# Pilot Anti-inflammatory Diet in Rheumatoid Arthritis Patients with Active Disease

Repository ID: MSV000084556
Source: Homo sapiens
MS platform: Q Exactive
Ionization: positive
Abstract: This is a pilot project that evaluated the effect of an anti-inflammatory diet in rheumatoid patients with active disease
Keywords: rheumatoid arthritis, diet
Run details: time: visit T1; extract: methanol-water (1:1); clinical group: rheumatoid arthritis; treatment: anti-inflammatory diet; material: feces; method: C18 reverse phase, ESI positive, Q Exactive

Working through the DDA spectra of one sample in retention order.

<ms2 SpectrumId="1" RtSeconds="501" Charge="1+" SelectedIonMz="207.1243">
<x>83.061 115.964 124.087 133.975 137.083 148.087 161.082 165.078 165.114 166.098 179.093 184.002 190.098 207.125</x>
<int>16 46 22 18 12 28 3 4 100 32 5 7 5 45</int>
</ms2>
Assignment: Ion formula C10H15N4O+; adduct and structure open.
Peaks: 83.061: C4H7N2+; 124.087: C6H10N3+ (C4H5NO lost); 137.083: C6H9N4+ (C4H6O lost); 148.087: C8H10N3+ (C2H5NO lost); 165.078: C7H9N4O+ (C3H6 lost); 165.114: C8H13N4+ (C2H2O lost); 166.098: C8H12N3O+ (C2H3N lost); 179.093: C8H11N4O+ (C2H4 lost); 190.098: C10H12N3O+ (NH3 lost); 207.125: C10H15N4O+ precursor

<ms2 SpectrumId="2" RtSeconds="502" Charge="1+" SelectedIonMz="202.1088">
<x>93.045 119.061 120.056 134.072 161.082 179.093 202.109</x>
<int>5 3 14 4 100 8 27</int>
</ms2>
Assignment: Ion formula C10H12N5+; adduct and structure open.
Peaks: 93.045: C5H5N2+; 120.056: C6H6N3+ (C4H6N2 lost); 161.082: C8H9N4+ (C2H3N lost); 202.109: C10H12N5+ precursor

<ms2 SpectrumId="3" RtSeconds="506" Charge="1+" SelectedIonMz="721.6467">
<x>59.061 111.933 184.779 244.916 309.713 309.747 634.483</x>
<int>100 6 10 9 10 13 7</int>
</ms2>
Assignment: No annotation.

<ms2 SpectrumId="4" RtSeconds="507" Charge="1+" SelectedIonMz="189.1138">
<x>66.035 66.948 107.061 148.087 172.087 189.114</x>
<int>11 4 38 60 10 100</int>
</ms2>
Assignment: Ion formula C10H13N4+; adduct and structure open.
Peaks: 66.035: C4H4N+; 107.061: C6H7N2+ (C4H6N2 lost); 148.087: C8H10N3+ (C2H3N lost); 172.087: C10H10N3+ (NH3 lost); 189.114: C10H13N4+ precursor

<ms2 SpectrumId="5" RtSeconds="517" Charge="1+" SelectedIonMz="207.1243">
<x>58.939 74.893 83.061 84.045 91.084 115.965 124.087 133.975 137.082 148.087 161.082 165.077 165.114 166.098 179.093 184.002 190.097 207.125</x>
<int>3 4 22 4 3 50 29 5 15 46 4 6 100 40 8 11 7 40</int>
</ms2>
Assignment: Ion formula C10H15N4O+; adduct and structure open.
Peaks: 83.061: C4H7N2+; 84.045: C4H6NO+; 124.087: C6H10N3+ (C4H5NO lost); 137.082: C6H9N4+ (C4H6O lost); 148.087: C8H10N3+ (C2H5NO lost); 165.077: C7H9N4O+ (C3H6 lost); 165.114: C8H13N4+ (C2H2O lost); 166.098: C8H12N3O+ (C2H3N lost); 179.093: C8H11N4O+ (C2H4 lost); 207.125: C10H15N4O+ precursor

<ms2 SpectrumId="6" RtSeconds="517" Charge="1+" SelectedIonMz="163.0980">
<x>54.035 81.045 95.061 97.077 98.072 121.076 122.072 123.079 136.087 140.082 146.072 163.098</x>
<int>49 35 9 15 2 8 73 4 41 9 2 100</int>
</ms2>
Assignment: Ion formula C8H11N4+; adduct and structure open.
Peaks: 54.035: C3H4N+; 81.045: C4H5N2+ (C4H6N2 lost); 95.061: C5H7N2+ (C3H4N2 lost); 97.077: C5H9N2+ (C3H2N2 lost); 121.076: C7H9N2+ (CH2N2 lost); 122.072: C6H8N3+ (C2H3N lost); 136.087: C7H10N3+ (HCN lost); 163.098: C8H11N4+ precursor

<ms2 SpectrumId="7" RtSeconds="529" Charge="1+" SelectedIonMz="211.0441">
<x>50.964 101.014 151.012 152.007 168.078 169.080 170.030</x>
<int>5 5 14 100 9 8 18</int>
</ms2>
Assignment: No annotation.

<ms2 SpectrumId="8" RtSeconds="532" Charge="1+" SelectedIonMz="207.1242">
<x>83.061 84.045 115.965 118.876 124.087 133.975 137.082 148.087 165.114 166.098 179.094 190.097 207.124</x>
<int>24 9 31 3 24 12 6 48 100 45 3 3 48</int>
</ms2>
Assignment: Ion formula C10H15N4O+; adduct and structure open.
Peaks: 83.061: C4H7N2+; 84.045: C4H6NO+; 124.087: C6H10N3+ (C4H5NO lost); 137.082: C6H9N4+ (C4H6O lost); 148.087: C8H10N3+ (C2H5NO lost); 165.114: C8H13N4+ (C2H2O lost); 166.098: C8H12N3O+ (C2H3N lost); 207.124: C10H15N4O+ precursor

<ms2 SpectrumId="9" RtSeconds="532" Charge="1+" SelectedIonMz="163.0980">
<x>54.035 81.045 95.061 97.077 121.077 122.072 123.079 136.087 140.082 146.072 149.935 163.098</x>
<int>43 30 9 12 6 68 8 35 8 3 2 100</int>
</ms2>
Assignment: Ion formula C8H11N4+; adduct and structure open.
Peaks: 54.035: C3H4N+; 81.045: C4H5N2+ (C4H6N2 lost); 95.061: C5H7N2+ (C3H4N2 lost); 97.077: C5H9N2+ (C3H2N2 lost); 121.077: C7H9N2+ (CH2N2 lost); 122.072: C6H8N3+ (C2H3N lost); 123.079: C6H9N3+•; 136.087: C7H10N3+ (HCN lost); 146.072: C8H8N3+ (NH3 lost); 163.098: C8H11N4+ precursor

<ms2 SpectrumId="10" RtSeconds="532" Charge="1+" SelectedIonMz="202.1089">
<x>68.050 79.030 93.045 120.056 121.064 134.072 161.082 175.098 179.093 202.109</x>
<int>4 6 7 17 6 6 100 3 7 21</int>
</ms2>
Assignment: Ion formula C10H12N5+; adduct and structure open.
Peaks: 79.030: C4H3N2+; 93.045: C5H5N2+; 120.056: C6H6N3+ (C4H6N2 lost); 134.072: C7H8N3+ (C3H4N2 lost); 161.082: C8H9N4+ (C2H3N lost); 202.109: C10H12N5+ precursor

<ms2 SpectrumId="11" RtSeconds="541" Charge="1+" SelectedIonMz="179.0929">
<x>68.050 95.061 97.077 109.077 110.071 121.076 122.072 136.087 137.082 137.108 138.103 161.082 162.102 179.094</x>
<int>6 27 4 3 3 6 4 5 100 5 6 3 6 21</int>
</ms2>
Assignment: Ion formula C8H11N4O+; adduct and structure open.
Peaks: 68.050: C4H6N+; 95.061: C5H7N2+ (C3H4N2O lost); 121.076: C7H9N2+ (CH2N2O lost); 136.087: C7H10N3+ (HNCO lost); 137.082: C6H9N4+ (C2H2O lost); 179.094: C8H11N4O+ precursor

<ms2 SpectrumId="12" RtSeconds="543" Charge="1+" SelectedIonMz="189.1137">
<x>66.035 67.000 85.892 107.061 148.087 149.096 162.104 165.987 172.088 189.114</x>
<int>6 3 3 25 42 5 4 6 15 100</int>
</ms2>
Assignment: Ion formula C10H13N4+; adduct and structure open.
Peaks: 66.035: C4H4N+; 107.061: C6H7N2+ (C4H6N2 lost); 148.087: C8H10N3+ (C2H3N lost); 149.096: C8H11N3+•; 162.104: C9H12N3+ (HCN lost); 172.088: C10H10N3+ (NH3 lost); 189.114: C10H13N4+ precursor

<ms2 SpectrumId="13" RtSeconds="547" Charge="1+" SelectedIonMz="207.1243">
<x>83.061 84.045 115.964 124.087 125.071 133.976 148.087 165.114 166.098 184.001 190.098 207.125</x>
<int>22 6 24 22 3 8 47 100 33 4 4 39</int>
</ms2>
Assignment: Ion formula C10H15N4O+; adduct and structure open.
Peaks: 83.061: C4H7N2+; 84.045: C4H6NO+; 124.087: C6H10N3+ (C4H5NO lost); 148.087: C8H10N3+ (C2H5NO lost); 165.114: C8H13N4+ (C2H2O lost); 166.098: C8H12N3O+ (C2H3N lost); 207.125: C10H15N4O+ precursor

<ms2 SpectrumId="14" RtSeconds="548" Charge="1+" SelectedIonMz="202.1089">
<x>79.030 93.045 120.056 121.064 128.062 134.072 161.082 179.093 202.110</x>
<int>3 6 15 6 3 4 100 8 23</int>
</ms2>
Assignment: Ion formula C10H12N5+; adduct and structure open.
Peaks: 93.045: C5H5N2+; 120.056: C6H6N3+ (C4H6N2 lost); 161.082: C8H9N4+ (C2H3N lost); 202.110: C10H12N5+ precursor

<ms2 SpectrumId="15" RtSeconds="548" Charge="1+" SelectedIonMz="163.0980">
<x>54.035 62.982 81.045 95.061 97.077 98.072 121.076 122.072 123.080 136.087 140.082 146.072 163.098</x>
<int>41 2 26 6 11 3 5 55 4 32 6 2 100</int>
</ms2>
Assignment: Ion formula C8H11N4+; adduct and structure open.
Peaks: 54.035: C3H4N+; 81.045: C4H5N2+ (C4H6N2 lost); 95.061: C5H7N2+ (C3H4N2 lost); 97.077: C5H9N2+ (C3H2N2 lost); 98.072: C4H8N3+ (C4H3N lost); 121.076: C7H9N2+ (CH2N2 lost); 122.072: C6H8N3+ (C2H3N lost); 136.087: C7H10N3+ (HCN lost); 146.072: C8H8N3+ (NH3 lost); 163.098: C8H11N4+ precursor

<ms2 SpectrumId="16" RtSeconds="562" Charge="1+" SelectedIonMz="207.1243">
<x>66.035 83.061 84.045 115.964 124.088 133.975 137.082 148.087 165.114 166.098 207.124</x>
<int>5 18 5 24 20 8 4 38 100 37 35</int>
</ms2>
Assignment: Ion formula C10H15N4O+; adduct and structure open.
Peaks: 66.035: C4H4N+; 83.061: C4H7N2+; 84.045: C4H6NO+; 124.088: C6H10N3+ (C4H5NO lost); 148.087: C8H10N3+ (C2H5NO lost); 165.114: C8H13N4+ (C2H2O lost); 166.098: C8H12N3O+ (C2H3N lost); 207.124: C10H15N4O+ precursor

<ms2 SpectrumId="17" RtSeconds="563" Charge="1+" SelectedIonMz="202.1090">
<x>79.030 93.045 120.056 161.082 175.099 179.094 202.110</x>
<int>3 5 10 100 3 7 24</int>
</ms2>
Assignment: Ion formula C10H12N5+; adduct and structure open.
Peaks: 93.045: C5H5N2+; 120.056: C6H6N3+ (C4H6N2 lost); 161.082: C8H9N4+ (C2H3N lost); 202.110: C10H12N5+ precursor

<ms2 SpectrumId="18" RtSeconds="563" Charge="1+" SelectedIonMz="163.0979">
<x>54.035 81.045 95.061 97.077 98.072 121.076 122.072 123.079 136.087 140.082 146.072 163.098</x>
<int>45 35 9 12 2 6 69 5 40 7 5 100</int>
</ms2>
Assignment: Ion formula C8H11N4+; adduct and structure open.
Peaks: 54.035: C3H4N+; 81.045: C4H5N2+ (C4H6N2 lost); 95.061: C5H7N2+ (C3H4N2 lost); 97.077: C5H9N2+ (C3H2N2 lost); 121.076: C7H9N2+ (CH2N2 lost); 122.072: C6H8N3+ (C2H3N lost); 136.087: C7H10N3+ (HCN lost); 146.072: C8H8N3+ (NH3 lost); 163.098: C8H11N4+ precursor

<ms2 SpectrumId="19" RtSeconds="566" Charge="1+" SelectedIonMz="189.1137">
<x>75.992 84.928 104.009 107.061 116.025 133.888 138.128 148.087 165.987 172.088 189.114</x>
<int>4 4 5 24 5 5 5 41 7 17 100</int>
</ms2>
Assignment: Ion formula C10H13N4+; adduct and structure open.
Peaks: 107.061: C6H7N2+ (C4H6N2 lost); 148.087: C8H10N3+ (C2H3N lost); 172.088: C10H10N3+ (NH3 lost); 189.114: C10H13N4+ precursor

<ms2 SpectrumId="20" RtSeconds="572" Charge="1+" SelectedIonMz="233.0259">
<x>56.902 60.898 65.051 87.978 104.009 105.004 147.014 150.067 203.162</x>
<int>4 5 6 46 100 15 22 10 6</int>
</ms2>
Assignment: Not annotated.
